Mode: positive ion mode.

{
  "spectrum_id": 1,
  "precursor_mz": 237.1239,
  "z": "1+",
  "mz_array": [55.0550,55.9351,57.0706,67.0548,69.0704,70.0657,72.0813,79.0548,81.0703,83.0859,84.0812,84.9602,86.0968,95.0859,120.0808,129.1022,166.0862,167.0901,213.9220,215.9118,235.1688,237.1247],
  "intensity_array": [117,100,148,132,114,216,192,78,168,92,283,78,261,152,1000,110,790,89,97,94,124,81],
  "ann": ["C4H7+","","C4H9+","C5H7+","C5H9+","C4H8N+","C4H10N+","C6H7+","C6H9+","C6H11+","C5H10N+","","C5H12N+","C7H11+","C8H10N+","C6H13N2O+","C9H12NO2+ (C3H5NO lost)","","","","","precursor"]
}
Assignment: Ion C12H17N2O3+, likely [M+H]+ of C12H16N2O3; structure open. Class: Carboxylic acids and derivatives. Elutes at 1.4 min.
Candidates for C12H16N2O3 [M+H]+, with the chance of each: Ala-phe, CC(N)C(=O)NC(Cc1ccccc1)C(=O)O, p=0.26 | beta-Ala-Phe, NCCC(=O)NC(Cc1ccccc1)C(=O)O, p=0.05 | 2-[[2-(methylamino)acetyl]amino]-3-phenylpropanoic acid, CNCC(=O)NC(Cc1ccccc1)C(=O)O (in silico), p=0.03 | not listed, p=0.66

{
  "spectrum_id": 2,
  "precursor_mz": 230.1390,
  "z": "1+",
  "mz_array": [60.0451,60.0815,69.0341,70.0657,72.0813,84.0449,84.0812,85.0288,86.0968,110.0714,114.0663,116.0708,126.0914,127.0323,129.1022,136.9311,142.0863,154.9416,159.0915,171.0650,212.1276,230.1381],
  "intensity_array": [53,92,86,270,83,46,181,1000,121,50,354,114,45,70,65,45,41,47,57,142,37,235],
  "ann": ["C2H6NO+","C3H10N+","C4H5O+","C4H8N+","C4H10N+","C4H6NO+","C5H10N+","C4H5O2+","C5H12N+","","","","C7H12NO+","","","","C7H12NO2+ (C4H8O2 lost)","","","C8H11O4+ (C3H9N lost)","","precursor"]
}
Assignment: Level 3: CAR 4:1 | C11H19NO4 | [M+H]+. Elutes at 0.7 min.

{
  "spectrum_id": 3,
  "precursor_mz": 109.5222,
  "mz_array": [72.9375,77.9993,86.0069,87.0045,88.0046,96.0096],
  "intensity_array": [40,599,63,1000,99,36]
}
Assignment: No confident match or formula. Elutes at 6.1 min.

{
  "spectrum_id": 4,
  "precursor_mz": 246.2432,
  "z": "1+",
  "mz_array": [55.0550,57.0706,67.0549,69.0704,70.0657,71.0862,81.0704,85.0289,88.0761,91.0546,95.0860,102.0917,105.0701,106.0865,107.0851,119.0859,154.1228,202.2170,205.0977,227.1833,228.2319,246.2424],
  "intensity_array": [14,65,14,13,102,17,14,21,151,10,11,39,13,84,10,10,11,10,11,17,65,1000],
  "ann": ["C4H7+","C4H9+","","C5H9+","C4H8N+","C5H11+","","","C4H10NO+","","","C5H12NO+","","C4H12NO2+","","","","C12H28NO+ (C2H4O lost)","","","C14H30NO+ (H2O lost)","precursor"]
}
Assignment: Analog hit: 2,2'-(Tetradecylimino)diethanol | CCCCCCCCCCCCCCN(CCO)CCO | [M+H]+ | delta -56.0626 | -C4H8. That gives C14H31NO2 ([M+H]+). The scaffold is a hypothesis. Elutes at 2.6 min.

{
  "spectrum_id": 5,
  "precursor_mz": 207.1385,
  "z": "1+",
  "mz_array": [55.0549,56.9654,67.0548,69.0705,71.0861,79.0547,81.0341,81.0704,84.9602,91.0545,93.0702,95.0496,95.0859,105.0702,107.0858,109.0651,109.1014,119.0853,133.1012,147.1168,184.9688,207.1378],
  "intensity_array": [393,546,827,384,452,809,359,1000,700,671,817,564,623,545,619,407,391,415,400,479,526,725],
  "ann": ["C4H7+","","C5H7+","C5H9+","C5H11+","C6H7+","C5H5O+","C6H9+","","C7H7+","C7H9+","C6H7O+","C7H11+","C8H9+","C8H11+","C7H9O+ (C6H10O lost)","C8H13+ (C5H6O2 lost)","C9H11+ (C4H8O2 lost)","C10H13+ (C3H6O2 lost)","C11H15+ (C2H4O2 lost)","","precursor"]
}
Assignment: Ion formula C13H19O2+; adduct and structure open. Elutes at 7.0 min.

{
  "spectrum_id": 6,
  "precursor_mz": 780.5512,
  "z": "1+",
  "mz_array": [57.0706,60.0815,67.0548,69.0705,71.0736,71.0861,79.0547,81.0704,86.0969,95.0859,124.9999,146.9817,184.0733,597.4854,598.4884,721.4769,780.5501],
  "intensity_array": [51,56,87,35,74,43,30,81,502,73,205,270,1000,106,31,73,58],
  "ann": ["C4H9+","C3H10N+","C5H7+","","","C5H11+","","C6H9+","C5H12N+","C7H11+","","C2H5NaO4P+","","","","C39H71NaO8P+ (C3H9N lost)","precursor"]
}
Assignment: Ion formula C42H80NNaO8P+; adduct and structure open. Class: Glycerophospholipids. Another ion of the same compound would help confirm this. Elutes at 4.3 min.

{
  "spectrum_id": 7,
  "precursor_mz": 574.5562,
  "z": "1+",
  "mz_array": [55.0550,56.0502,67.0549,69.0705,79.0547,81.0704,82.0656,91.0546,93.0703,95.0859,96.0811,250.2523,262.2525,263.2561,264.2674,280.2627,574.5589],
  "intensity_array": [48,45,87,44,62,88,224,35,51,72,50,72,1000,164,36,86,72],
  "ann": ["C4H7+","C3H6N+","C5H7+","C5H9+","C6H7+","C6H9+","C5H8N+","","C7H9+","C7H11+","C6H10N+","C17H32N+","C18H32N+","","","C18H34NO+","precursor"]
}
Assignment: Ion formula C38H72NO2+; adduct and structure open. Elutes at 4.5 min.

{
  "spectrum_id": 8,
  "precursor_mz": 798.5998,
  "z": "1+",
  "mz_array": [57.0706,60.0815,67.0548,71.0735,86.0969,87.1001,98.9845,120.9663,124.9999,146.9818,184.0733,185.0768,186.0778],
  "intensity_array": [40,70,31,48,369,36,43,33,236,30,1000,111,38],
  "ann": ["","C3H10N+","","","C5H12N+","","H4O4P+","","C2H6O4P+","","C5H15NO4P+","",""]
}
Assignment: Tentative composition C45H85NO8P+. Elutes at 4.4 min.

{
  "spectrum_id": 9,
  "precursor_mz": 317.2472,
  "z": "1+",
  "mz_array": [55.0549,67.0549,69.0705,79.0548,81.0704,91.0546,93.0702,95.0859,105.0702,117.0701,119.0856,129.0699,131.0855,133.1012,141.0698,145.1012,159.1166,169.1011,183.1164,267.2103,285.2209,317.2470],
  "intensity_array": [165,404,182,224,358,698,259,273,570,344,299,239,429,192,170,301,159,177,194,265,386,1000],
  "ann": ["C4H7+","C5H7+","C5H9+","C6H7+","C6H9+","C7H7+","C7H9+","C7H11+","C8H9+","C9H9+","C9H11+","C10H9+","C10H11+","C10H13+","C11H9+","C11H13+","C12H15+","C13H13+","","C20H27+ (CH6O2 lost)","C20H29O+ (CH4O lost)","precursor"]
}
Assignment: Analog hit: FA 20:4;O | [M+H-H2O]+ | delta +14.0157 | +CH2. Ion formula C21H33O2+. Reads as one more CH2 (methylated form or homolog). The scaffold is a hypothesis. Elutes at 3.2 min.

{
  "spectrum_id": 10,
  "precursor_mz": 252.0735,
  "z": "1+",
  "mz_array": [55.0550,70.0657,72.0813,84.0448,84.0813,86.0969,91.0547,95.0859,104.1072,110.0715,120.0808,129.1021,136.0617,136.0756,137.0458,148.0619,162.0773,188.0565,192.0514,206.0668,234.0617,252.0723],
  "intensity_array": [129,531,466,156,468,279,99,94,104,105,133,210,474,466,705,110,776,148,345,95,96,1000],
  "ann": ["C4H7+","","","C4H6NO+","","","","","","C5H8N3+","","","","","C5H5N4O+","C6H6N5+","C7H8N5+ (C2H2O4 lost)","C8H6N5O+ (CH2O2 + H2O lost)","C7H6N5O2+ (C2H4O2 lost)","C8H8N5O2+ (CH2O2 lost)","C9H8N5O3+ (H2O lost)","precursor"]
}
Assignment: Ion formula C9H10N5O4+; adduct and structure open. Class: Carboxylic acids and derivatives. Elutes at 0.8 min.

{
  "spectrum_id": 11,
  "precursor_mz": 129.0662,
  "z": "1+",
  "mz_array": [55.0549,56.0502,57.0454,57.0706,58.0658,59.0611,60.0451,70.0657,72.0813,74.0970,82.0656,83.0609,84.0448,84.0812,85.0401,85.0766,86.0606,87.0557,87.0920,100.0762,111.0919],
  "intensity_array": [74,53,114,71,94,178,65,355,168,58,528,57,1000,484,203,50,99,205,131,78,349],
  "ann": ["C4H7+ (CH2N2O2 lost)","C3H6N+ (C2H3NO2 lost)","C2H5N2+ (C3H4O2 lost)","C4H9+ (CN2O2 lost)","C3H8N+ (C2HNO2 lost)","C2H7N2+ (C3H2O2 lost)","C2H6NO+ (C3H3NO lost)","C4H8N+ (CHNO2 lost)","","","","C4H7N2+ (CH2O2 lost)","C4H6NO+ (CH3NO lost)","","C3H5N2O+ (C2H4O lost)","C4H9N2+ (CO2 lost)","C4H8NO+ (HNCO lost)","C3H7N2O+ (C2H2O lost)","","",""]
}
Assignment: Ion formula C5H9N2O2+; adduct and structure open. Elutes at 5.4 min.
Candidates for C5H10N2O3 [M+H-H2O]+, with the chance of each: Glutamine, NC(=O)CCC(N)C(=O)O, p=0.18 | CC(=O)NCC(N)C(=O)O, p=0.03 | not listed, p=0.79

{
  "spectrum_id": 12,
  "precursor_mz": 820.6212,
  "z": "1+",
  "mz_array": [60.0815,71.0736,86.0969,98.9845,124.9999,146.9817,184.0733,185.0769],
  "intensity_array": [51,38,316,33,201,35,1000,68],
  "ann": ["C3H10N+","","C5H12N+","","C2H6O4P+","","C5H15NO4P+",""]
}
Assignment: Ion C48H87NO7P+, likely [M+H]+ of C48H86NO7P; structure open. Class: Glycerophospholipids. Elutes at 4.5 min.

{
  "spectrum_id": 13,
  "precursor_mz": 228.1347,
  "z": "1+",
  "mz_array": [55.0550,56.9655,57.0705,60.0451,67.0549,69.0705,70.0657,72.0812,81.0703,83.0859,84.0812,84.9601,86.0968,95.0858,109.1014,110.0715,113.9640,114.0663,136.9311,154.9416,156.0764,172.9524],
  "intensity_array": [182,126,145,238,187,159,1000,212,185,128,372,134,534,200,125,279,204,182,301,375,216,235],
  "ann": ["C4H7+","","C4H9+","C2H6NO+","C5H7+","C5H9+","C4H8N+","C4H10N+","C6H9+","C6H11+","C5H10N+","","C5H12N+","C7H11+","C8H13+","C5H8N3+","","C4H8N3O+","","","C6H10N3O2+ (C4H8O lost)",""]
}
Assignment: Ion formula C10H18N3O3+; adduct and structure open. Another ion of the same compound would help confirm this. Elutes at 1.1 min.

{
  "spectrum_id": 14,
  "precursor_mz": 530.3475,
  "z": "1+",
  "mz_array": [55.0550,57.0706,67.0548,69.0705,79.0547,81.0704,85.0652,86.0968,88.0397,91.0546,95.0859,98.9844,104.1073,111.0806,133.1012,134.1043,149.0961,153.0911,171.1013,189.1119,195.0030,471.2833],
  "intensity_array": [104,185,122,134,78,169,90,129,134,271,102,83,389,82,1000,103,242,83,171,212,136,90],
  "ann": ["C4H7+","C4H9+","C5H7+","C5H9+","C6H7+","C6H9+","C5H9O+","","","C7H7+","C7H11+","","","C7H11O+","C10H13+","","C10H13O+","C9H13O2+","C9H15O3+","C9H17O4+","",""]
}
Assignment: Ion formula C31H48NO6+; adduct and structure open. Elutes at 3.2 min.

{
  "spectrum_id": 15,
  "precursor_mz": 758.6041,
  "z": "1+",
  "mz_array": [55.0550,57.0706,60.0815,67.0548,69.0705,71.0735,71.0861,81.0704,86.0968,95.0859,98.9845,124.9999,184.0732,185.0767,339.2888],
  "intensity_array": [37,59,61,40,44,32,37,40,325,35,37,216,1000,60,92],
  "ann": ["","C4H9+","C3H10N+","C5H7+","C5H9+","","","C6H9+","C5H12N+","","","C2H6O4P+","C5H15NO4P+","","C21H39O3+"]
}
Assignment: Ion formula C43H85NO7P+; adduct and structure open. Elutes at 3.8 min.

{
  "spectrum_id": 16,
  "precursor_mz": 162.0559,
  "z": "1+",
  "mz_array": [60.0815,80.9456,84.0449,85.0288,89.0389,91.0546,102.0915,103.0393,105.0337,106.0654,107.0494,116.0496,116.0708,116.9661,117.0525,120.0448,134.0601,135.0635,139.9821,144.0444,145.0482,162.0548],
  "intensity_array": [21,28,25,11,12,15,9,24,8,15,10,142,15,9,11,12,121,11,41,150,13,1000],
  "ann": ["","","","C4H5O2+ (C5H3N lost)","C7H5+ (C2H3NO2 lost)","C7H7+ (C2HNO2 lost)","","","C7H5O+ (C2H3NO lost)","C7H8N+ (C2O2 lost)","C7H7O+ (C2HNO lost)","C8H6N+ (CH2O2 lost)","","","","C7H6NO+ (C2H2O lost)","C8H8NO+ (CO lost)","","","C9H6NO+ (H2O lost)","","precursor"]
}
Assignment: Ion C9H8NO2+, likely [M+H]+ of C9H7NO2; structure open. Elutes at 2.1 min.

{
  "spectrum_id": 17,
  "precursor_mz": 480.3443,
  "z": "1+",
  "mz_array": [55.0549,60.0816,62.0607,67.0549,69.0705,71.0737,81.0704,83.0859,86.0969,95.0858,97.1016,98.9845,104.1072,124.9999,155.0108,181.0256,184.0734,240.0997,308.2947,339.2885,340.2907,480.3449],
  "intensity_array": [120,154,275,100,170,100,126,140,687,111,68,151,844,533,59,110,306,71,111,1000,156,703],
  "ann": ["","","","","","","C6H9+","C6H11+","C5H12N+","C7H11+","","H4O4P+","C5H14NO+","C2H6O4P+","","C5H10O5P+","C5H15NO4P+","C8H19NO5P+","C20H38NO+","C21H39O3+","","precursor"]
}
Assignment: C24H50NO6P, [M+H]+: LPC O-16:1 or an isomer (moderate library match). Belongs to ether lysophosphatidylcholine. Elutes at 3.0 min.

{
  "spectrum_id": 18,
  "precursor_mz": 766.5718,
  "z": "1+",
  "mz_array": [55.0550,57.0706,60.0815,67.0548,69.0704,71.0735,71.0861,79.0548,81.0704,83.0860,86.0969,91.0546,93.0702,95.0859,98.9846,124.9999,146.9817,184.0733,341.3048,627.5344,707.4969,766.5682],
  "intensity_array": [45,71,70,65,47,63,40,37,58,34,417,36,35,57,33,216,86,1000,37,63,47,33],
  "ann": ["C4H7+","C4H9+","C3H10N+","C5H7+","C5H9+","","","","C6H9+","","C5H12N+","","","C7H11+","","C2H6O4P+","","C5H15NO4P+","","C41H71O4+","","precursor"]
}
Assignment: Ion formula C44H81NO7P+; adduct and structure open. Class: Glycerophospholipids. Elutes at 4.8 min.

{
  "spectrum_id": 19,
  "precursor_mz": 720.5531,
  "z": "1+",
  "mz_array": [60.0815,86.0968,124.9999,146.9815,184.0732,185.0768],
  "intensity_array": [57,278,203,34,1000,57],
  "ann": ["C3H10N+","C5H12N+","C2H6O4P+","","C5H15NO4P+",""]
}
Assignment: Ion formula C39H79NO8P+; adduct and structure open. Class: Glycerophospholipids. Elutes at 4.1 min.

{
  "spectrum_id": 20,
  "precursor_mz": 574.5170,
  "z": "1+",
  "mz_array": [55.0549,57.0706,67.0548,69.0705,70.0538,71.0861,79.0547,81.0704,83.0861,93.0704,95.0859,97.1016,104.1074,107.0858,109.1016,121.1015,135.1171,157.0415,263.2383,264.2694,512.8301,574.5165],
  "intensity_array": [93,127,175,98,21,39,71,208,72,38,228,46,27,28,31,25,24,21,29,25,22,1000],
  "ann": ["C4H7+","C4H9+","C5H7+","C5H9+","","C5H11+","C6H7+","C6H9+","C6H11+","C7H9+","C7H11+","C7H13+","C5H14NO+","C8H11+","C8H13+","C9H13+","C10H15+","","C18H31O+","C18H34N+","","precursor"]
}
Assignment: Lipid Cer 35:1;O2 (C35H69NO3, [M+Na]+); chains and positions are not fixed. Another ion of the same compound would help confirm this. Elutes at 4.3 min.

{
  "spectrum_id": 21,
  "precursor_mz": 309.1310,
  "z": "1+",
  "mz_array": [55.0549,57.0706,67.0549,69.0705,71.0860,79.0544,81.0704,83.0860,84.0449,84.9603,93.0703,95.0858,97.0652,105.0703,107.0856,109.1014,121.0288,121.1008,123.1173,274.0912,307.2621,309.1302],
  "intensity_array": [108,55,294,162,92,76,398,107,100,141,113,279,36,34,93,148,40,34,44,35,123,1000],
  "ann": ["C4H7+","C4H9+","C5H7+","C5H9+","C5H11+","C6H7+","C6H9+","C6H11+","C4H6NO+","","C7H9+","C7H11+","C6H9O+","C8H9+","C8H11+","C8H13+","C7H5O2+","","","","","precursor"]
}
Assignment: Ion formula C12H17N6O4+; adduct and structure open. Another ion of the same compound would help confirm this. Elutes at 7.3 min.

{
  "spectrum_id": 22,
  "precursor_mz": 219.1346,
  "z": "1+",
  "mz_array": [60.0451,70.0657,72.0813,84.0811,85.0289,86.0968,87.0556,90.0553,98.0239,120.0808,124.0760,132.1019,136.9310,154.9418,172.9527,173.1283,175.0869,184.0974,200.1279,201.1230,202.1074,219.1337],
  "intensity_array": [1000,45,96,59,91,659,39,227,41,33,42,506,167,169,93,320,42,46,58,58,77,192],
  "ann": ["C2H6NO+","C4H8N+","C4H10N+","","","C5H12N+","C3H7N2O+","C3H8NO2+","","","","C6H14NO2+ (C3H5NO2 lost)","","","","C8H17N2O2+ (CH2O2 lost)","","C9H14NO3+ (H2O + NH3 lost)","","C9H17N2O3+ (H2O lost)","C9H16NO4+ (NH3 lost)","precursor"]
}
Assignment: C9H18N2O4, [M+H]+: Serylleucine or an isomer (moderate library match). O=C(NC(CC(C)C)C(=O)O)C(N)CO The spectrum does not separate it from Ser-Ile (CCC(C)C(NC(=O)C(N)CO)C(=O)O). Elutes at 0.7 min.

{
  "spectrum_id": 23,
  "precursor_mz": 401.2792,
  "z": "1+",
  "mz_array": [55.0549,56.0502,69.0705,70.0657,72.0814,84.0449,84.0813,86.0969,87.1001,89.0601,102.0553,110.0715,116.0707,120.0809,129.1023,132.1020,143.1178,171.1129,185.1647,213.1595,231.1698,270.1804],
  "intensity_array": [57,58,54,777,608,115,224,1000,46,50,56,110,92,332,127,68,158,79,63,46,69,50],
  "ann": ["C4H7+","C3H6N+","C5H9+","C4H8N+","C4H10N+","C4H6NO+","C5H10N+","C5H12N+","","","C4H8NO2+","C5H8N3+","C5H10NO2+","C8H10N+","C6H13N2O+","C6H14NO2+","C7H15N2O+","C8H15N2O2+","C10H21N2O+","C11H21N2O2+","C11H23N2O3+",""]
}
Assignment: Ion C19H37N4O5+, likely [M+H]+ of C19H36N4O5; structure open. Elutes at 2.4 min.

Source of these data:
Instrument: Q Exactive Plus
Method: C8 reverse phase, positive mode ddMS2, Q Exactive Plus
Run type: pooled QC
Dataset: acute stage Chagas disease carnitine treatment, large intestine (positive mode)
Tags: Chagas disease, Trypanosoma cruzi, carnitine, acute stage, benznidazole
